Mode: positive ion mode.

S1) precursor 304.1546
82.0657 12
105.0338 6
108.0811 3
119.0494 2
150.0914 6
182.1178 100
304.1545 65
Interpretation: Putatively Cocaine (C17H21NO4, [M+H]+): COC(=O)C1C(OC(=O)c2ccccc2)CC2CCC1N2C. RT 308 s.
Fragment ions: 304.1545: C17H22NO4+ (precursor); 182.1178: C10H16NO2+ (*C1CC2CCC(C1C(=O)OC)N2C); 150.0914: C9H12NO+; 119.0494: C8H7O+; 108.0811: C7H10N+; 105.0338: C7H5O+ benzoyl; 82.0657: C5H8N+

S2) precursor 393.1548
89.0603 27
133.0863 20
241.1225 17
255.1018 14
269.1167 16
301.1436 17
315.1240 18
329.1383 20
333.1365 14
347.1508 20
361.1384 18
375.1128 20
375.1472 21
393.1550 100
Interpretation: C20H25O8+; most likely C20H24O8 as [M+H]+. No structure assigned. (p = 0.94). RT 309 s.
Fragment ions: 393.1550: C20H25O8+ (precursor); 347.1508: C19H23O6+ (loss of CH2O2); 315.1240: C18H19O5+ (loss of C2H6O3); 301.1436: C18H21O4+ (loss of C2H4O4); 255.1018: C16H15O3+; 241.1225: C16H17O2+; 133.0863: C6H13O3+; 89.0603: C4H9O2+

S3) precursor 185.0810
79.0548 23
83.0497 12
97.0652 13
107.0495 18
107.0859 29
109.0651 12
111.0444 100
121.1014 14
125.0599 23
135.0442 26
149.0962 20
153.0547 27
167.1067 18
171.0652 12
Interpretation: The ion is C9H13O4+. (p = 1.00). RT 277 s.
Fragment ions: 171.0652: C8H11O4+ (loss of CH2); 153.0547: C8H9O3+ (loss of CH4O); 135.0442: C8H7O2+ (loss of CH6O2); 125.0599: C7H9O2+ (loss of C2H4O2); 111.0444: C6H7O2+ (loss of C3H6O2); 109.0651: C7H9O+ (loss of C2H4O3); 107.0859: C8H11+ (loss of CH2O4); 107.0495: C7H7O+ (loss of C2H6O3); 97.0652: C6H9O+ (loss of C3H4O3); 83.0497: C5H7O+; 79.0548: C6H7+

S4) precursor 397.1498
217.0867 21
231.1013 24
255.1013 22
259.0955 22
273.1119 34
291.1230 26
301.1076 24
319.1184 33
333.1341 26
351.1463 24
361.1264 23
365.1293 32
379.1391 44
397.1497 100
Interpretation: C19H25O9+; most likely C19H24O9 as [M+H]+. No structure assigned. (p = 0.94). RT 306 s.
Fragment ions: 397.1497: C19H25O9+ (precursor); 379.1391: C19H23O8+ (loss of H2O); 333.1341: C18H21O6+ (loss of CH2O2 + H2O); 319.1184: C17H19O6+ (loss of C2H6O3); 301.1076: C17H17O5+ (loss of C2H8O4); 291.1230: C16H19O5+; 217.0867: C13H13O3+

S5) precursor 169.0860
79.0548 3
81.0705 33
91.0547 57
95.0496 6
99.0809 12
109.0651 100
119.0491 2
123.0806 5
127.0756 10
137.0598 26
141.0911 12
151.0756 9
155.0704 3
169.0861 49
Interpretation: The ion is C9H13O3+. (p = 1.00). RT 297 s.
Fragment ions: 169.0861: C9H13O3+ (precursor); 151.0756: C9H11O2+ (loss of H2O); 141.0911: C8H13O2+ (loss of CO); 137.0598: C8H9O2+ (loss of CH4O); 127.0756: C7H11O2+ (loss of C2H2O); 123.0806: C8H11O+ (loss of CH2O2); 109.0651: C7H9O+ (loss of C2H4O2); 99.0809: C6H11O+ (loss of C3H2O2); 95.0496: C6H7O+ (loss of C3H6O2); 91.0547: C7H7+ (loss of C2H6O3); 81.0705: C6H9+ (loss of C3H4O3)

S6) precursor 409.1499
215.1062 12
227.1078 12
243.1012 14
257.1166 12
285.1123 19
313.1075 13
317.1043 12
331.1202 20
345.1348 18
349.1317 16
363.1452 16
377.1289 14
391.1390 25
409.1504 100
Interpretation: C20H25O9+; most likely C20H24O9 as [M+H]+. No structure assigned. (p = 0.96). RT 305 s.
Fragment ions: 409.1504: C20H25O9+ (precursor); 391.1390: C20H23O8+ (loss of H2O); 363.1452: C19H23O7+ (loss of CH2O2); 345.1348: C19H21O6+ (loss of CH2O2 + H2O); 313.1075: C18H17O5+ (loss of C2H8O4); 285.1123: C17H17O4+; 227.1078: C15H15O2+

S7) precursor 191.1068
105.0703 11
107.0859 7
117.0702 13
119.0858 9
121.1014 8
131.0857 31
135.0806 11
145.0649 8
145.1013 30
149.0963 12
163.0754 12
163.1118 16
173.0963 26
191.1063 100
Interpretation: The ion is C12H15O2+. (p = 1.00). RT 307 s.
Fragment ions: 191.1063: C12H15O2+ (precursor); 173.0963: C12H13O+ (loss of H2O); 163.1118: C11H15O+ (loss of CO); 163.0754: C10H11O2+ (loss of C2H4); 149.0963: C10H13O+ (loss of C2H2O); 145.1013: C11H13+ (loss of CH2O2); 145.0649: C10H9O+ (loss of C2H6O); 135.0806: C9H11O+ (loss of C3H4O); 131.0857: C10H11+ (loss of C2H4O2); 121.1014: C9H13+ (loss of C3H2O2); 119.0858: C9H11+ (loss of C3H4O2); 117.0702: C9H9+ (loss of C3H6O2); 107.0859: C8H11+ (loss of C4H4O2); 105.0703: C8H9+ (loss of C4H6O2)

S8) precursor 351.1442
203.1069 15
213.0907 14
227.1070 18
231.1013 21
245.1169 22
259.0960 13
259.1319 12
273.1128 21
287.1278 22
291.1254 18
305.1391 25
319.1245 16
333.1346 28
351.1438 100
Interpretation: C18H23O7+; most likely C18H22O7 as [M+H]+. No structure assigned. (p = 0.93). RT 315 s.
Fragment ions: 351.1438: C18H23O7+ (precursor); 333.1346: C18H21O6+ (loss of H2O); 305.1391: C17H21O5+ (loss of CH2O2); 273.1128: C16H17O4+ (loss of C2H6O3); 227.1070: C15H15O2+; 203.1069: C13H15O2+

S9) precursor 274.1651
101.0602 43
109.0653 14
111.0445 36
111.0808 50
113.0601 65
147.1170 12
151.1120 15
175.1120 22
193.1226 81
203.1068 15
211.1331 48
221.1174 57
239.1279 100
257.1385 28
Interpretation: The ion is C13H24NO5+. (p = 1.00). RT 302 s.
Fragment ions: 257.1385: C13H21O5+ (loss of NH3); 239.1279: C13H19O4+ (loss of H2O + NH3); 221.1174: C13H17O3+ (loss of 2 H2O + NH3); 211.1331: C12H19O3+ (loss of CH5NO2); 203.1068: C13H15O2+ (loss of H9NO3); 193.1226: C12H17O2+ (loss of CH7NO3); 175.1120: C12H15O+ (loss of CH9NO4); 151.1120: C10H15O+; 147.1170: C11H15+; 113.0601: C6H9O2+; 111.0808: C7H11O+; 111.0445: C6H7O2+; 109.0653: C7H9O+; 101.0602: C5H9O2+

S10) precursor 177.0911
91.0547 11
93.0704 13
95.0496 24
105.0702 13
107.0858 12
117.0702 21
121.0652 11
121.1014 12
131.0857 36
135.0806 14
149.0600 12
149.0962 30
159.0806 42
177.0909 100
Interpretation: The ion is C11H13O2+. (p = 1.00). RT 279 s.
Fragment ions: 177.0909: C11H13O2+ (precursor); 159.0806: C11H11O+ (loss of H2O); 149.0962: C10H13O+ (loss of CO); 149.0600: C9H9O2+ (loss of C2H4); 135.0806: C9H11O+ (loss of C2H2O); 131.0857: C10H11+ (loss of CH2O2); 121.1014: C9H13+ (loss of C2O2); 121.0652: C8H9O+ (loss of C3H4O); 117.0702: C9H9+ (loss of C2H4O2); 107.0858: C8H11+ (loss of C3H2O2); 105.0702: C8H9+ (loss of C3H4O2); 95.0496: C6H7O+ (loss of C5H6O); 93.0704: C7H9+ (loss of C4H4O2); 91.0547: C7H7+ (loss of C4H6O2)

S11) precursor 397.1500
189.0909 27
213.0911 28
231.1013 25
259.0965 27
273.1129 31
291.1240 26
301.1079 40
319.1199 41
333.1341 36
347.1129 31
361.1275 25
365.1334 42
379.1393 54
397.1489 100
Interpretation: C19H25O9+; most likely C19H24O9 as [M+H]+. No structure assigned. (p = 0.95). RT 297 s.
Fragment ions: 397.1489: C19H25O9+ (precursor); 379.1393: C19H23O8+ (loss of H2O); 347.1129: C18H19O7+ (loss of CH6O2); 333.1341: C18H21O6+ (loss of CH2O2 + H2O); 301.1079: C17H17O5+ (loss of C2H8O4); 291.1240: C16H19O5+; 273.1129: C16H17O4+; 259.0965: C15H15O4+; 213.0911: C14H13O2+; 189.0909: C12H13O2+

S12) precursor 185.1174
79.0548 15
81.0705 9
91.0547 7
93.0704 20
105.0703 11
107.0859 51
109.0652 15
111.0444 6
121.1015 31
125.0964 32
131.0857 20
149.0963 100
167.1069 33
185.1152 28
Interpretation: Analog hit: 3-hydroxy-4-decenoic acid | CCCCCC=CC(O)CC(=O)O | [M+H-H2O]+ | delta +15.9949 | +O. That gives C10H17O3+. The scaffold is a hypothesis. RT 294 s.
Fragment ions: 167.1069: C10H15O2+ (loss of H2O); 149.0963: C10H13O+ (loss of 2 H2O); 131.0857: C10H11+ (loss of 3 H2O); 125.0964: C8H13O+ (loss of C2H4O2); 111.0444: C6H7O2+ (loss of C4H10O); 109.0652: C7H9O+ (loss of C3H8O2); 107.0859: C8H11+ (loss of C2H6O3); 105.0703: C8H9+ (loss of C2H8O3); 93.0704: C7H9+ (loss of C3H8O3); 91.0547: C7H7+ (loss of C3H10O3); 81.0705: C6H9+; 79.0548: C6H7+

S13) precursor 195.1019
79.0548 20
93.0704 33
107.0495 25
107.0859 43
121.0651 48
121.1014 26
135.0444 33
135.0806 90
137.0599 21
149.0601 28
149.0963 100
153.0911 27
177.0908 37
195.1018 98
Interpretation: The ion is C11H15O3+. (p = 1.00). RT 262 s.
Fragment ions: 195.1018: C11H15O3+ (precursor); 177.0908: C11H13O2+ (loss of H2O); 153.0911: C9H13O2+ (loss of C2H2O); 149.0963: C10H13O+ (loss of CH2O2); 149.0601: C9H9O2+ (loss of C2H6O); 137.0599: C8H9O2+ (loss of C3H6O); 135.0806: C9H11O+ (loss of C2H4O2); 135.0444: C8H7O2+ (loss of C3H8O); 121.1014: C9H13+ (loss of C2H2O3); 121.0651: C8H9O+ (loss of C3H6O2); 107.0859: C8H11+ (loss of C3H4O3); 107.0495: C7H7O+ (loss of C4H8O2); 93.0704: C7H9+; 79.0548: C6H7+

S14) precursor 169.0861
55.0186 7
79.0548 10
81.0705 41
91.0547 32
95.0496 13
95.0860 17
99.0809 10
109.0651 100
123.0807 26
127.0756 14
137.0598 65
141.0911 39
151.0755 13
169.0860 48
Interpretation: The ion is C9H13O3+. (p = 1.00). RT 309 s.
Fragment ions: 169.0860: C9H13O3+ (precursor); 151.0755: C9H11O2+ (loss of H2O); 141.0911: C8H13O2+ (loss of CO); 137.0598: C8H9O2+ (loss of CH4O); 127.0756: C7H11O2+ (loss of C2H2O); 123.0807: C8H11O+ (loss of CH2O2); 109.0651: C7H9O+ (loss of C2H4O2); 99.0809: C6H11O+ (loss of C3H2O2); 95.0860: C7H11+ (loss of C2H2O3); 95.0496: C6H7O+ (loss of C3H6O2); 91.0547: C7H7+ (loss of C2H6O3); 81.0705: C6H9+ (loss of C3H4O3); 79.0548: C6H7+ (loss of C3H6O3); 55.0186: C3H3O+

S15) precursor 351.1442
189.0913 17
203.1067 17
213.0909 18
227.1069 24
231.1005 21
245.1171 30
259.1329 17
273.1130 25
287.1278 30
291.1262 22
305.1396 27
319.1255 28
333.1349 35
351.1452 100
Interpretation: C18H23O7+; most likely C18H22O7 as [M+H]+. No structure assigned. (p = 0.95). RT 304 s.
Fragment ions: 351.1452: C18H23O7+ (precursor); 333.1349: C18H21O6+ (loss of H2O); 305.1396: C17H21O5+ (loss of CH2O2); 273.1130: C16H17O4+ (loss of C2H6O3); 259.1329: C16H19O3+ (loss of C2H4O4); 245.1171: C15H17O3+; 227.1069: C15H15O2+; 213.0909: C14H13O2+; 203.1067: C13H15O2+; 189.0913: C12H13O2+

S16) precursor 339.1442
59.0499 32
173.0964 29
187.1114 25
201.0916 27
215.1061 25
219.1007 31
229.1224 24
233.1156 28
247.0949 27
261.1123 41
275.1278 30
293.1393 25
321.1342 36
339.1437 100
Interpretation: C17H23O7+; most likely C17H22O7 as [M+H]+. No structure assigned. (p = 0.93). RT 306 s.
Fragment ions: 339.1437: C17H23O7+ (precursor); 321.1342: C17H21O6+ (loss of H2O); 293.1393: C16H21O5+ (loss of CH2O2); 275.1278: C16H19O4+ (loss of CH2O2 + H2O); 261.1123: C15H17O4+ (loss of C2H6O3); 229.1224: C15H17O2+; 201.0916: C13H13O2+; 173.0964: C12H13O+; 59.0499: C3H7O+

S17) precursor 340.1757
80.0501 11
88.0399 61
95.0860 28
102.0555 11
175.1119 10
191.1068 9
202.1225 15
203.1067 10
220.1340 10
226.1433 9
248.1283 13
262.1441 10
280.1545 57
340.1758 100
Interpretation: C17H26NO6+; most likely C17H25NO6 as [M+H]+. No structure assigned. (p = 0.81). RT 284 s.
Fragment ions: 340.1758: C17H26NO6+ (precursor); 280.1545: C15H22NO4+ (loss of C2H4O2); 262.1441: C15H20NO3+ (loss of C2H6O3); 248.1283: C14H18NO3+ (loss of C3H8O3); 220.1340: C13H18NO2+; 203.1067: C13H15O2+; 202.1225: C13H16NO+; 191.1068: C12H15O2+; 175.1119: C12H15O+; 102.0555: C4H8NO2+; 95.0860: C7H11+; 88.0399: C3H6NO2+; 80.0501: C5H6N+

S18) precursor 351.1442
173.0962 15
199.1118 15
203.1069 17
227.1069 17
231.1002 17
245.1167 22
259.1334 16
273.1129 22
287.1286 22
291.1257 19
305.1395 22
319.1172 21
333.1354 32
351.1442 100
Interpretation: The ion is C18H23O7+. (p = 1.00). RT 309 s.
Fragment ions: 351.1442: C18H23O7+ (precursor); 333.1354: C18H21O6+ (loss of H2O); 305.1395: C17H21O5+ (loss of CH2O2); 287.1286: C17H19O4+ (loss of CH2O2 + H2O); 273.1129: C16H17O4+ (loss of C2H6O3); 259.1334: C16H19O3+ (loss of C2H4O4); 227.1069: C15H15O2+; 203.1069: C13H15O2+; 199.1118: C14H15O+; 173.0962: C12H13O+

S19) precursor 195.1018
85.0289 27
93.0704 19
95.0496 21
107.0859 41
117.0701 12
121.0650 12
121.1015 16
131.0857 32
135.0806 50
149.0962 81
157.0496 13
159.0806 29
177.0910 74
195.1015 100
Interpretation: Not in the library, but it fragments like Terrecyclic Acid (C=C1C(=O)CC2C3CCC(C(=O)O)C12CC3(C)C) offset by -54.0470 = -C4H6. Formula C11H14O3, [M+H]+. The formula is firmer than the structure. RT 278 s.
Fragment ions: 195.1015: C11H15O3+ (precursor); 177.0910: C11H13O2+ (loss of H2O); 159.0806: C11H11O+ (loss of 2 H2O); 149.0962: C10H13O+ (loss of CH2O2); 135.0806: C9H11O+ (loss of C2H4O2); 131.0857: C10H11+ (loss of CH2O2 + H2O); 121.1015: C9H13+ (loss of C2H2O3); 121.0650: C8H9O+ (loss of C3H6O2); 117.0701: C9H9+ (loss of C2H6O3); 107.0859: C8H11+ (loss of C3H4O3); 93.0704: C7H9+

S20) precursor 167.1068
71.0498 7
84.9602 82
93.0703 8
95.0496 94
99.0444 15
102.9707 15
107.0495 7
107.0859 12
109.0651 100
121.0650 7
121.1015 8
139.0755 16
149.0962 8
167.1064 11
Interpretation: The ion is C10H15O2+. (p = 1.00). RT 268 s.
Fragment ions: 167.1064: C10H15O2+ (precursor); 149.0962: C10H13O+ (loss of H2O); 139.0755: C8H11O2+ (loss of C2H4); 121.1015: C9H13+ (loss of CH2O2); 121.0650: C8H9O+ (loss of C2H6O); 109.0651: C7H9O+ (loss of C3H6O); 107.0859: C8H11+ (loss of C2H4O2); 107.0495: C7H7O+ (loss of C3H8O); 99.0444: C5H7O2+ (loss of C5H8); 95.0496: C6H7O+ (loss of C4H8O); 93.0703: C7H9+ (loss of C3H6O2); 71.0498: C4H7O+ (loss of C6H8O)

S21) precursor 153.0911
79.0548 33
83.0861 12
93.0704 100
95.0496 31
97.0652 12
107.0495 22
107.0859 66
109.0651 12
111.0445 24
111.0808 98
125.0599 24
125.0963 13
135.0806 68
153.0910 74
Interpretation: The ion is C9H13O2+. (p = 1.00). RT 264 s.
Fragment ions: 153.0910: C9H13O2+ (precursor); 135.0806: C9H11O+ (loss of H2O); 125.0963: C8H13O+ (loss of CO); 125.0599: C7H9O2+ (loss of C2H4); 111.0808: C7H11O+ (loss of C2H2O); 111.0445: C6H7O2+ (loss of C3H6); 109.0651: C7H9O+ (loss of C2H4O); 107.0859: C8H11+ (loss of CH2O2); 107.0495: C7H7O+ (loss of C2H6O); 97.0652: C6H9O+ (loss of C3H4O); 95.0496: C6H7O+ (loss of C3H6O); 93.0704: C7H9+ (loss of C2H4O2); 83.0861: C6H11+ (loss of C3H2O2); 79.0548: C6H7+ (loss of C3H6O2)

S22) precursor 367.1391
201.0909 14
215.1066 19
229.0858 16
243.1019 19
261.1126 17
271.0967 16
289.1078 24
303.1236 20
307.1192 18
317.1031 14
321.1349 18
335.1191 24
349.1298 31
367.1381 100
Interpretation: C18H23O8+; most likely C18H22O8 as [M+H]+. No structure assigned. (p = 0.95). RT 310 s.
Fragment ions: 367.1381: C18H23O8+ (precursor); 349.1298: C18H21O7+ (loss of H2O); 321.1349: C17H21O6+ (loss of CH2O2); 317.1031: C17H17O6+ (loss of CH6O2); 307.1192: C16H19O6+ (loss of C2H4O2); 303.1236: C17H19O5+ (loss of CH2O2 + H2O); 289.1078: C16H17O5+ (loss of C2H6O3); 271.0967: C16H15O4+ (loss of C2H8O4); 261.1126: C15H17O4+; 243.1019: C15H15O3+; 229.0858: C14H13O3+; 215.1066: C14H15O2+; 201.0909: C13H13O2+

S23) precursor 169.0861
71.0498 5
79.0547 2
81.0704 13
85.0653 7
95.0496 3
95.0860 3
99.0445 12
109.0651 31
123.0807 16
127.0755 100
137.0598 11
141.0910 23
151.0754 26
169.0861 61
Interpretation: C9H13O3+; most likely C9H12O3 as [M+H]+. No structure assigned. (p = 0.92). RT 282 s.
Possible structures for C9H12O3 [M+H]+ (probability): 0.06 3-methyl-4,7-dioxooct-2-enal, CC(=O)CCC(=O)C(C)=CC=O; 0.05 3-acetyl-4-methylhex-3-ene-2,5-dione, CC(=O)C(C)=C(C(C)=O)C(C)=O; 0.04 4-acetylhept-3-ene-2,6-dione, CC(=O)C=C(CC(C)=O)C(C)=O; 0.04 CC(=O)C1=C(C)OC2OCCC12; 0.81 not listed
Fragment ions: 169.0861: C9H13O3+ (precursor); 151.0754: C9H11O2+ (loss of H2O); 141.0910: C8H13O2+ (loss of CO); 137.0598: C8H9O2+ (loss of CH4O); 127.0755: C7H11O2+ (loss of C2H2O); 123.0807: C8H11O+ (loss of CH2O2); 109.0651: C7H9O+ (loss of C2H4O2); 99.0445: C5H7O2+ (loss of C4H6O); 85.0653: C5H9O+ (loss of C4H4O2); 81.0704: C6H9+ (loss of C3H4O3); 71.0498: C4H7O+ (loss of C5H6O2)

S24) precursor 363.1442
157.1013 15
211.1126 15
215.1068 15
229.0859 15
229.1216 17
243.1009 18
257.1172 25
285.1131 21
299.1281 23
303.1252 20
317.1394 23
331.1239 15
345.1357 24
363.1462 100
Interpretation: C19H23O7+; most likely C19H22O7 as [M+H]+. No structure assigned. (p = 0.90). RT 308 s.
Possible structures for C19H22O7 [M+H]+ (probability): 0.12 Nagilactone C, CC(C)c1oc(=O)cc2c1C(O)C1OC(=O)C3(C)C(O)C4OC4C2(C)C13; 0.88 not listed
Fragment ions: 363.1462: C19H23O7+ (precursor); 317.1394: C18H21O5+ (loss of CH2O2); 299.1281: C18H19O4+ (loss of CH2O2 + H2O); 285.1131: C17H17O4+ (loss of C2H6O3); 257.1172: C16H17O3+; 229.0859: C14H13O3+; 215.1068: C14H15O2+; 211.1126: C15H15O+; 157.1013: C12H13+

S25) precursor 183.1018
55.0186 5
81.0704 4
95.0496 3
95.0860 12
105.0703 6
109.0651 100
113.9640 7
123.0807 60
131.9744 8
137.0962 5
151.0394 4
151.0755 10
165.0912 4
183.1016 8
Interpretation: The ion is C10H15O3+. (p = 1.00). RT 305 s.
Fragment ions: 183.1016: C10H15O3+ (precursor); 165.0912: C10H13O2+ (loss of H2O); 151.0755: C9H11O2+ (loss of CH4O); 137.0962: C9H13O+ (loss of CH2O2); 123.0807: C8H11O+ (loss of C2H4O2); 109.0651: C7H9O+ (loss of C3H6O2); 105.0703: C8H9+ (loss of C2H6O3); 95.0860: C7H11+ (loss of C3H4O3); 55.0186: C3H3O+

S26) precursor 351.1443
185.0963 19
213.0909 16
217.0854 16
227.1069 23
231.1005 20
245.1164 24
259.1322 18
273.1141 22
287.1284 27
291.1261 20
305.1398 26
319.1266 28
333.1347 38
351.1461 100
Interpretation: C18H23O7+; most likely C18H22O7 as [M+H]+. No structure assigned. (p = 0.94). RT 298 s.
Fragment ions: 351.1461: C18H23O7+ (precursor); 333.1347: C18H21O6+ (loss of H2O); 305.1398: C17H21O5+ (loss of CH2O2); 287.1284: C17H19O4+ (loss of CH2O2 + H2O); 273.1141: C16H17O4+ (loss of C2H6O3); 227.1069: C15H15O2+; 213.0909: C14H13O2+; 185.0963: C13H13O+

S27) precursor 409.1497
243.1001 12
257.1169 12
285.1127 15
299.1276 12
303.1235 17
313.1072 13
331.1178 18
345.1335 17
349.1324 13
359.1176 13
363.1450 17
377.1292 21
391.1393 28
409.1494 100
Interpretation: C20H25O9+; most likely C20H24O9 as [M+H]+. No structure assigned. (p = 0.90). RT 299 s.
Fragment ions: 409.1494: C20H25O9+ (precursor); 391.1393: C20H23O8+ (loss of H2O); 363.1450: C19H23O7+ (loss of CH2O2); 345.1335: C19H21O6+ (loss of CH2O2 + H2O); 331.1178: C18H19O6+ (loss of C2H6O3); 313.1072: C18H17O5+ (loss of C2H8O4); 303.1235: C17H19O5+; 285.1127: C17H17O4+

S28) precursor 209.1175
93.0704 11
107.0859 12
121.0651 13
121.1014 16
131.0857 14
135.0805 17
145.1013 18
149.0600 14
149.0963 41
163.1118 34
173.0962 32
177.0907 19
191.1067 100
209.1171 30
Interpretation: The ion is C12H17O3+. (p = 1.00). RT 307 s.
Fragment ions: 209.1171: C12H17O3+ (precursor); 191.1067: C12H15O2+ (loss of H2O); 177.0907: C11H13O2+ (loss of CH4O); 173.0962: C12H13O+ (loss of 2 H2O); 163.1118: C11H15O+ (loss of CH2O2); 149.0963: C10H13O+ (loss of C2H4O2); 149.0600: C9H9O2+ (loss of C3H8O); 145.1013: C11H13+ (loss of CH2O2 + H2O); 135.0805: C9H11O+ (loss of C3H6O2); 131.0857: C10H11+ (loss of C2H6O3); 121.1014: C9H13+ (loss of C3H4O3); 121.0651: C8H9O+ (loss of C4H8O2); 107.0859: C8H11+; 93.0704: C7H9+

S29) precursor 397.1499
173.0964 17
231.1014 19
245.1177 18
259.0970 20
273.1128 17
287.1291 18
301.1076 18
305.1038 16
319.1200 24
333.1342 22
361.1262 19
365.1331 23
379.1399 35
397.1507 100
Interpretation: C19H25O9+; most likely C19H24O9 as [M+H]+. No structure assigned. (p = 0.93). RT 282 s.
Fragment ions: 397.1507: C19H25O9+ (precursor); 379.1399: C19H23O8+ (loss of H2O); 333.1342: C18H21O6+ (loss of CH2O2 + H2O); 305.1038: C16H17O6+ (loss of C3H8O3); 301.1076: C17H17O5+ (loss of C2H8O4); 287.1291: C17H19O4+; 273.1128: C16H17O4+; 259.0970: C15H15O4+; 245.1177: C15H17O3+; 231.1014: C14H15O3+; 173.0964: C12H13O+

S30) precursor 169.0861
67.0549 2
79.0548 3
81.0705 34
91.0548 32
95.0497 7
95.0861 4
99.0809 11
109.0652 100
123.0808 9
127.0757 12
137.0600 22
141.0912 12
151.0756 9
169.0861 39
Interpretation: The ion is C9H13O3+. (p = 1.00). RT 303 s.
Fragment ions: 169.0861: C9H13O3+ (precursor); 151.0756: C9H11O2+ (loss of H2O); 141.0912: C8H13O2+ (loss of CO); 137.0600: C8H9O2+ (loss of CH4O); 127.0757: C7H11O2+ (loss of C2H2O); 123.0808: C8H11O+ (loss of CH2O2); 109.0652: C7H9O+ (loss of C2H4O2); 99.0809: C6H11O+ (loss of C3H2O2); 95.0861: C7H11+ (loss of C2H2O3); 95.0497: C6H7O+ (loss of C3H6O2); 91.0548: C7H7+ (loss of C2H6O3); 81.0705: C6H9+ (loss of C3H4O3)

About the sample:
Source given for the study: environmental samples
Study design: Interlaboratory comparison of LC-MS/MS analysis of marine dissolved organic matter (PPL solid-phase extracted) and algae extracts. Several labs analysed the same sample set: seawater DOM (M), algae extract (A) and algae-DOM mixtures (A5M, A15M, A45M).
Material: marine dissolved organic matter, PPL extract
Extract: PPL solid-phase extraction
Method: laboratory 7
Dataset: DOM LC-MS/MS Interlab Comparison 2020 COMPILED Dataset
